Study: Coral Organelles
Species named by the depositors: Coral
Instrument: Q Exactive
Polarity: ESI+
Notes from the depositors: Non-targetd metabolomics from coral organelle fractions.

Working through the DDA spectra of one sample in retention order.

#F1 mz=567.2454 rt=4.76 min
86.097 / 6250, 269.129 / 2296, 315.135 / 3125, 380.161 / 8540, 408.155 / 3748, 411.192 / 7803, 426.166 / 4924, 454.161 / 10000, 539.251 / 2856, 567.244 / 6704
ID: Ion C29H35N4O8+, likely [M+H]+ of C29H34N4O8; structure open. (p = 0.98).
Assigned peaks: m/z 567.244 C29H35N4O8+ (precursor) | m/z 539.251 C28H35N4O7+ (loss of CO) | m/z 454.161 C23H24N3O7+ | m/z 426.166 C22H24N3O6+ | m/z 411.192 C23H27N2O5+ | m/z 408.155 C22H22N3O5+ | m/z 380.161 C21H22N3O4+ | m/z 315.135 C17H19N2O4+ | m/z 269.129 C16H17N2O2+ | m/z 86.097 C5H12N+

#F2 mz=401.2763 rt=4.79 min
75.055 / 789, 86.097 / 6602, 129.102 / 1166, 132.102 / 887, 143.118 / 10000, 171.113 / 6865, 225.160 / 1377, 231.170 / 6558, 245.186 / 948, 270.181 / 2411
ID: Ion C19H37N4O5+, likely [M+H]+ of C19H36N4O5; structure open. (p = 0.91).
Assigned peaks: m/z 270.181 C13H24N3O3+ | m/z 245.186 C12H25N2O3+ | m/z 231.170 C11H23N2O3+ | m/z 225.160 C12H21N2O2+ | m/z 171.113 C8H15N2O2+ | m/z 143.118 C7H15N2O+ | m/z 132.102 C6H14NO2+ | m/z 129.102 C6H13N2O+ | m/z 86.097 C5H12N+ | m/z 75.055 C2H7N2O+

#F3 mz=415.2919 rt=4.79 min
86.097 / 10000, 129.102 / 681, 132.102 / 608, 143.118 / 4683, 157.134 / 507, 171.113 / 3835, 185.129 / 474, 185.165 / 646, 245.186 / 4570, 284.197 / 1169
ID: Ion C20H39N4O5+, likely [M+H]+ of C20H38N4O5; structure open. (p = 0.96).
Assigned peaks: m/z 284.197 C14H26N3O3+ | m/z 245.186 C12H25N2O3+ | m/z 185.165 C10H21N2O+ | m/z 185.129 C9H17N2O2+ | m/z 171.113 C8H15N2O2+ | m/z 157.134 C8H17N2O+ | m/z 143.118 C7H15N2O+ | m/z 132.102 C6H14NO2+ | m/z 129.102 C6H13N2O+ | m/z 86.097 C5H12N+

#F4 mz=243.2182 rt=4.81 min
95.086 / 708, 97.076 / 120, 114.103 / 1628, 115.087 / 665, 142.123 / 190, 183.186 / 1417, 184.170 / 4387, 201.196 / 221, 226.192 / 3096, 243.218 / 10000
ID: Ion C12H27N4O+, likely [M+H]+ of C12H26N4O; structure open. (p = 0.99).
Assigned peaks: m/z 243.218 C12H27N4O+ (precursor) | m/z 226.192 C12H24N3O+ (loss of NH3) | m/z 201.196 C11H25N2O+ (loss of CH2N2) | m/z 184.170 C11H22NO+ (loss of CH5N3) | m/z 183.186 C11H23N2+ (loss of CH4N2O) | m/z 142.123 C8H16NO+ | m/z 115.087 C5H11N2O+ | m/z 114.103 C5H12N3+ | m/z 95.086 C7H11+

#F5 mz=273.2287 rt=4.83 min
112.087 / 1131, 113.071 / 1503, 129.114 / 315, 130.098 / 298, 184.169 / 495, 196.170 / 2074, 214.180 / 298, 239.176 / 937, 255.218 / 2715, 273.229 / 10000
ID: Composition C13H29N4O2+; not identified further. (p = 0.99).
Assigned peaks: m/z 273.229 C13H29N4O2+ (precursor) | m/z 255.218 C13H27N4O+ (loss of H2O) | m/z 214.180 C12H24NO2+ (loss of CH5N3) | m/z 196.170 C12H22NO+ (loss of CH7N3O) | m/z 184.169 C11H22NO+ (loss of C2H7N3O) | m/z 130.098 C5H12N3O+ | m/z 129.114 C5H13N4+ | m/z 113.071 C5H9N2O+ | m/z 112.087 C5H10N3+

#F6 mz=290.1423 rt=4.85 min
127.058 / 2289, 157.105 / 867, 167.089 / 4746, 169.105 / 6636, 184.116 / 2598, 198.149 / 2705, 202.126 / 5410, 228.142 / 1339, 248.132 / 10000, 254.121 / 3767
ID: Ion C13H24NO4S+, likely [M+H]+ of C13H23NO4S; structure open. (p = 0.82).
Assigned peaks: m/z 254.121 C13H20NO2S+ (loss of 2 H2O) | m/z 248.132 C11H22NO3S+ (loss of C2H2O) | m/z 228.142 C12H22NOS+ (loss of CH2O3) | m/z 202.126 C10H20NOS+ (loss of C3H4O3) | m/z 198.149 C11H20NO2+ (loss of C2H4O2S) | m/z 184.116 C10H18NS+ | m/z 169.105 C10H17S+ | m/z 167.089 C10H15S+ | m/z 157.105 C9H17S+ | m/z 127.058 C7H11S+

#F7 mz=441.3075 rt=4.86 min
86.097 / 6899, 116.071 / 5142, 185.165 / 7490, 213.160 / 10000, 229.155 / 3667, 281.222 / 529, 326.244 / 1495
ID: Ion C22H41N4O5+, likely [M+H]+ of C22H40N4O5; structure open. (p = 0.99).
Assigned peaks: m/z 326.244 C17H32N3O3+ | m/z 281.222 C16H29N2O2+ | m/z 229.155 C11H21N2O3+ | m/z 213.160 C11H21N2O2+ | m/z 185.165 C10H21N2O+ | m/z 116.071 C5H10NO2+ | m/z 86.097 C5H12N+

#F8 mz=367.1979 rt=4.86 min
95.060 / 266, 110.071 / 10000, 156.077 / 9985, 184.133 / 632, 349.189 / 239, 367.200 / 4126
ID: Level 3: related to FA 8:1 amide of histidine, with +C3H5NO2 (+87.0320 Da). Likely C17H26N4O5, observed as [M+H]+. The link is tentative.
Assigned peaks: m/z 367.200 C17H27N4O5+ (precursor) | m/z 184.133 C10H18NO2+ | m/z 156.077 C6H10N3O2+ | m/z 110.071 C5H8N3+ | m/z 95.060 C5H7N2+

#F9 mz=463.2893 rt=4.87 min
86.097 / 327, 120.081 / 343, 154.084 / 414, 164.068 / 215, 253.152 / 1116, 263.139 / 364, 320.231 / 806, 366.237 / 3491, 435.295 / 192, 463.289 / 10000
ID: Ion C22H40N4NaO5+, likely [M+Na]+ of C22H40N4O5; structure open. (p = 1.00).
Assigned peaks: m/z 463.289 C22H40N4NaO5+ (precursor) | m/z 435.295 C21H40N4NaO4+ (loss of CO) | m/z 366.237 C17H33N3NaO4+ (loss of C5H7NO) | m/z 320.231 C16H31N3NaO2+ | m/z 263.139 C14H19N2O3+ | m/z 253.152 C11H22N2NaO3+ | m/z 164.068 C7H11NNaO2+ | m/z 154.084 C6H13NNaO2+ | m/z 120.081 C8H10N+ | m/z 86.097 C5H12N+

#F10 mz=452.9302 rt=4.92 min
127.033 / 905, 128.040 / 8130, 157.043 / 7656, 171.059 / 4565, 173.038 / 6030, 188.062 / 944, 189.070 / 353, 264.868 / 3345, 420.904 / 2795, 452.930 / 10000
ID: No confident match or formula.

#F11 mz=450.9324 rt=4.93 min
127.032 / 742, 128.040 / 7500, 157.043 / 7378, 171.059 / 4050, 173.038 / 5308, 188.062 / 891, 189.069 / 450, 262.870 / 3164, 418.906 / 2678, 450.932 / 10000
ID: Not annotated.

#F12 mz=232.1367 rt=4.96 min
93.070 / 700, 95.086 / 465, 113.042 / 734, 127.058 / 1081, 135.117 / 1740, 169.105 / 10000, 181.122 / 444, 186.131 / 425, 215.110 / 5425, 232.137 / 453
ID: Composition C11H22NO2S+; not identified further. (p = 0.99).
Assigned peaks: m/z 232.137 C11H22NO2S+ (precursor) | m/z 215.110 C11H19O2S+ (loss of NH3) | m/z 186.131 C10H20NS+ (loss of CH2O2) | m/z 181.122 C11H17O2+ (loss of H5NS) | m/z 169.105 C10H17S+ (loss of CH5NO2) | m/z 135.117 C10H15+ (loss of CH7NO2S) | m/z 127.058 C7H11S+ | m/z 113.042 C6H9S+ | m/z 95.086 C7H11+ | m/z 93.070 C7H9+

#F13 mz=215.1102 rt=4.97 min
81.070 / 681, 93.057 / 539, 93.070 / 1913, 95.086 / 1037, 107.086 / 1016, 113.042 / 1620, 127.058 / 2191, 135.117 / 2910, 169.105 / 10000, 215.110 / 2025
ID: Composition C11H19O2S+; not identified further. (p = 0.99) Possibly an in-source product of F12.
Assigned peaks: m/z 215.110 C11H19O2S+ (precursor) | m/z 169.105 C10H17S+ (loss of CH2O2) | m/z 135.117 C10H15+ (loss of CH4O2S) | m/z 127.058 C7H11S+ (loss of C4H8O2) | m/z 113.042 C6H9S+ | m/z 107.086 C8H11+ | m/z 95.086 C7H11+ | m/z 93.070 C7H9+ | m/z 81.070 C6H9+

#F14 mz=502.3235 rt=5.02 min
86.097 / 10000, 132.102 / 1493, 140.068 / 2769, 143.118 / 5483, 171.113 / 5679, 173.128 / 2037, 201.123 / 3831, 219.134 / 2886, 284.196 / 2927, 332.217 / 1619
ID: Ion C23H44N5O7+, likely [M+H]+ of C23H43N5O7; structure open. (p = 0.96).
Assigned peaks: m/z 219.134 C9H19N2O4+ | m/z 201.123 C9H17N2O3+ | m/z 173.128 C8H17N2O2+ | m/z 171.113 C8H15N2O2+ | m/z 143.118 C7H15N2O+ | m/z 132.102 C6H14NO2+ | m/z 86.097 C5H12N+

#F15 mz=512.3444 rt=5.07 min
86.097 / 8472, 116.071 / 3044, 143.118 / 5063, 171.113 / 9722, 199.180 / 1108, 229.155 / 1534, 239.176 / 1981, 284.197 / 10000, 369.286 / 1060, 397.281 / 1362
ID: Ion C25H46N5O6+, likely [M+H]+ of C25H45N5O6; structure open. (p = 0.96).
Assigned peaks: m/z 397.281 C20H37N4O4+ | m/z 369.286 C19H37N4O3+ | m/z 284.197 C14H26N3O3+ | m/z 239.176 C13H23N2O2+ | m/z 229.155 C11H21N2O3+ | m/z 199.180 C11H23N2O+ | m/z 171.113 C8H15N2O2+ | m/z 143.118 C7H15N2O+ | m/z 116.071 C5H10NO2+ | m/z 86.097 C5H12N+

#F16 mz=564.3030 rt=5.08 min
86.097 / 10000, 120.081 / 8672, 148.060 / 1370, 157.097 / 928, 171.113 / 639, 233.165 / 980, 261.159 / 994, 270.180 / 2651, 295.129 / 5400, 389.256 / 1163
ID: Ion C27H42N5O8+, likely [M+H]+ of C27H41N5O8; structure open. (p = 1.00).
Assigned peaks: m/z 389.256 C21H33N4O3+ | m/z 295.129 C14H19N2O5+ | m/z 233.165 C14H21N2O+ | m/z 171.113 C8H15N2O2+ | m/z 157.097 C7H13N2O2+ | m/z 148.060 C5H10NO4+ | m/z 120.081 C8H10N+ | m/z 86.097 C5H12N+

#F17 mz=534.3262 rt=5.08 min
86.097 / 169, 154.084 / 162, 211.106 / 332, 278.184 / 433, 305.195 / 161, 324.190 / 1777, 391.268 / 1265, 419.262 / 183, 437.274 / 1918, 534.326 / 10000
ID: Ion C25H45N5NaO6+, likely [M+Na]+ of C25H45N5O6; structure open. (p = 0.99).
Assigned peaks: m/z 534.326 C25H45N5NaO6+ (precursor) | m/z 437.274 C20H38N4NaO5+ (loss of C5H7NO) | m/z 419.262 C20H36N4NaO4+ | m/z 391.268 C19H36N4NaO3+ | m/z 324.190 C14H27N3NaO4+ | m/z 305.195 C14H26N4NaO2+ | m/z 278.184 C13H25N3NaO2+ | m/z 211.106 C8H16N2NaO3+ | m/z 154.084 C6H13NNaO2+ | m/z 86.097 C5H12N+

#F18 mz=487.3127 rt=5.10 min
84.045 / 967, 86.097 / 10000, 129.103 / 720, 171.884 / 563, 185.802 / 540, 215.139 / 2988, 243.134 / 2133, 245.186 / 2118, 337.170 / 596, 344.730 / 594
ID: Ion C23H43N4O7+, likely [M+H]+ of C23H42N4O7; structure open. (p = 0.95).
Assigned peaks: m/z 245.186 C12H25N2O3+ | m/z 243.134 C11H19N2O4+ | m/z 215.139 C10H19N2O3+ | m/z 129.103 C6H13N2O+ | m/z 86.097 C5H12N+ | m/z 84.045 C4H6NO+
Chance of each structure for C23H42N4O7 [M+H]+: CCC(C)C(N)C(=O)NC(CCC(=O)O)C(=O)NC(C(=O)NC(CC(C)C)C(=O)O)C(C)CC (in silico): 0.06 | CCC(C)C(N)C(=O)NC(CCC(=O)O)C(=O)NC(C(=O)NC(C(=O)O)C(C)CC)C(C)CC (in silico): 0.05 | something else: 0.89

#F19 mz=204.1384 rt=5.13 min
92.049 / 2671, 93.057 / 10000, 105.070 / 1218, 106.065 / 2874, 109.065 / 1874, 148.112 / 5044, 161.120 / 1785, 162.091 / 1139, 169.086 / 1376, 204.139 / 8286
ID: Composition C13H18NO+; not identified further. Class: Pyridines and derivatives. (p = 0.97).
Assigned peaks: m/z 204.139 C13H18NO+ (precursor) | m/z 162.091 C10H12NO+ (loss of C3H6) | m/z 161.120 C11H15N+• | m/z 148.112 C10H14N+ (loss of C3H4O) | m/z 109.065 C7H9O+ (loss of C6H9N) | m/z 106.065 C7H8N+ (loss of C6H10O) | m/z 105.070 C8H9+ (loss of C5H9NO) | m/z 93.057 C6H7N+• | m/z 92.049 C6H6N+

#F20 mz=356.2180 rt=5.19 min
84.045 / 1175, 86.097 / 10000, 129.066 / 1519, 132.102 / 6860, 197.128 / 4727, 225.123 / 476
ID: Composition C17H30N3O5+; not identified further. (p = 1.00).
Assigned peaks: m/z 225.123 C11H17N2O3+ | m/z 197.128 C10H17N2O2+ | m/z 132.102 C6H14NO2+ | m/z 129.066 C5H9N2O2+ | m/z 86.097 C5H12N+ | m/z 84.045 C4H6NO+

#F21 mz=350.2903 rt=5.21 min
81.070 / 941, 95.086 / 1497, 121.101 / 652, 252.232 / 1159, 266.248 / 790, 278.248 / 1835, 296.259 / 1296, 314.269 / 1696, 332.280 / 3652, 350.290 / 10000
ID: Ion C18H40NO5+, likely [M+H]+ of C18H39NO5; structure open. (p = 0.95).
Assigned peaks: m/z 350.290 C18H40NO5+ (precursor) | m/z 332.280 C18H38NO4+ (loss of H2O) | m/z 314.269 C18H36NO3+ (loss of 2 H2O) | m/z 296.259 C18H34NO2+ (loss of 3 H2O) | m/z 278.248 C18H32NO+ (loss of H8O4) | m/z 266.248 C17H32NO+ (loss of CH8O4) | m/z 252.232 C16H30NO+ (loss of C2H10O4) | m/z 121.101 C9H13+ | m/z 95.086 C7H11+ | m/z 81.070 C6H9+

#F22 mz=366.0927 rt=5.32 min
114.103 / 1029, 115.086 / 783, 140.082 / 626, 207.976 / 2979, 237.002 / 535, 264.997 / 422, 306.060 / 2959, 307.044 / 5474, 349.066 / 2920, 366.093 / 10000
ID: Ion C15H21BrN5O+, likely [M+H]+ of C15H20BrN5O; structure open. Class: Indoles and derivatives. (p = 0.99).
Assigned peaks: m/z 366.093 C15H21BrN5O+ (precursor) | m/z 349.066 C15H18BrN4O+ (loss of NH3) | m/z 307.044 C14H16BrN2O+ (loss of CH5N3) | m/z 306.060 C14H17BrN3+ (loss of CH4N2O) | m/z 264.997 C11H10BrN2O+ | m/z 237.002 C10H10BrN2+ | m/z 207.976 C9H7BrN+ | m/z 140.082 C6H10N3O+ | m/z 115.086 C5H11N2O+ | m/z 114.103 C5H12N3+
Chance of each structure for C15H20BrN5O [M+H]+: N=C(N)NCCCCNC(=O)Cc1c[nH]c2cc(Br)ccc12 (in silico): 0.20 | something else: 0.80

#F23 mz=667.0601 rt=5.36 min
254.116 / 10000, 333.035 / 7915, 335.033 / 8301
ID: No annotation.

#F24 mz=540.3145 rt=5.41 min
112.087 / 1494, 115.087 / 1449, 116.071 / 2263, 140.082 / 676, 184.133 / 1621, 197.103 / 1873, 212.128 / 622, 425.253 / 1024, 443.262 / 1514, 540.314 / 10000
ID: Ion C24H42N7O7+, likely [M+H]+ of C24H41N7O7; structure open. (p = 0.96).
Assigned peaks: m/z 540.314 C24H42N7O7+ (precursor) | m/z 443.262 C19H35N6O6+ (loss of C5H7NO) | m/z 212.128 C11H18NO3+ | m/z 197.103 C8H13N4O2+ | m/z 184.133 C10H18NO2+ | m/z 140.082 C6H10N3O+ | m/z 116.071 C5H10NO2+ | m/z 115.087 C5H11N2O+ | m/z 112.087 C5H10N3+

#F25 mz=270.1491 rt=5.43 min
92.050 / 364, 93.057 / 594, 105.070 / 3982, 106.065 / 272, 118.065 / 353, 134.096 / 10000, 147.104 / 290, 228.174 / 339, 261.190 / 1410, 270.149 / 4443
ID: Ion C17H20NO2+, likely [M+H]+ of C17H19NO2; structure open. (p = 0.96).
Assigned peaks: m/z 270.149 C17H20NO2+ (precursor) | m/z 134.096 C9H12N+ | m/z 105.070 C8H9+
Chance of each structure for C17H19NO2 [M+H]+: 4-[2-(3-phenylprop-2-enylamino)ethyl]benzene-1,2-diol, Oc1ccc(CCNCC=Cc2ccccc2)cc1O: 0.26 | 3-phenyl-2-(2-phenylethylamino)propanoic acid, O=C(O)C(Cc1ccccc1)NCCc1ccccc1: 0.08 | 2-phenyl-3-(2-phenylethylamino)propanoic acid, O=C(O)C(CNCCc1ccccc1)c1ccccc1: 0.07 | something else: 0.59

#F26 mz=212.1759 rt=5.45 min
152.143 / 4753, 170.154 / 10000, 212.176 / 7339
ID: Composition C11H22N3O+; not identified further. (p = 0.98).
Assigned peaks: m/z 212.176 C11H22N3O+ (precursor) | m/z 170.154 C10H20NO+ (loss of CH2N2) | m/z 152.143 C10H18N+ (loss of CH4N2O)

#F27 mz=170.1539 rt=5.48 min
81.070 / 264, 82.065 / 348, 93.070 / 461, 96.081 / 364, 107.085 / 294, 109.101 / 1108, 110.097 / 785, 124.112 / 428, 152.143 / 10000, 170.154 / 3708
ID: Composition C10H20NO+; not identified further. (p = 0.98) Possibly an in-source product of F26.
Assigned peaks: m/z 170.154 C10H20NO+ (precursor) | m/z 152.143 C10H18N+ (loss of H2O) | m/z 124.112 C8H14N+ (loss of C2H6O) | m/z 110.097 C7H12N+ (loss of C3H8O) | m/z 109.101 C8H13+ (loss of C2H7NO) | m/z 93.070 C7H9+ (loss of C3H11NO)

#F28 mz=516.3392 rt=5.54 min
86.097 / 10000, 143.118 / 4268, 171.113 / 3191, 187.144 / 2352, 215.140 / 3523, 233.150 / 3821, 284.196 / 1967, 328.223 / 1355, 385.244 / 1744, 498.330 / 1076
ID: Ion C24H46N5O7+, likely [M+H]+ of C24H45N5O7; structure open. (p = 0.98).
Assigned peaks: m/z 498.330 C24H44N5O6+ (loss of H2O) | m/z 385.244 C18H33N4O5+ | m/z 328.223 C16H30N3O4+ | m/z 284.196 C14H26N3O3+ | m/z 233.150 C10H21N2O4+ | m/z 215.140 C10H19N2O3+ | m/z 187.144 C9H19N2O2+ | m/z 171.113 C8H15N2O2+ | m/z 143.118 C7H15N2O+ | m/z 86.097 C5H12N+

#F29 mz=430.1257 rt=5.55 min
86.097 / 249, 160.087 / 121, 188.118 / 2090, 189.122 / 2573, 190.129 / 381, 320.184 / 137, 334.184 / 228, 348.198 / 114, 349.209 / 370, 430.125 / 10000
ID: Unassigned.

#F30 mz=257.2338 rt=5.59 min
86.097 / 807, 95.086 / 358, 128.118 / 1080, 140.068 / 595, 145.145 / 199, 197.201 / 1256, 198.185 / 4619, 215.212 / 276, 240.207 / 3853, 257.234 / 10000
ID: Ion C13H29N4O+, likely [M+H]+ of C13H28N4O; structure open. (p = 0.93).
Assigned peaks: m/z 257.234 C13H29N4O+ (precursor) | m/z 240.207 C13H26N3O+ (loss of NH3) | m/z 215.212 C12H27N2O+ (loss of CH2N2) | m/z 198.185 C12H24NO+ (loss of CH5N3) | m/z 197.201 C12H25N2+ (loss of CH4N2O) | m/z 145.145 C6H17N4+ | m/z 128.118 C6H14N3+ | m/z 95.086 C7H11+ | m/z 86.097 C5H12N+
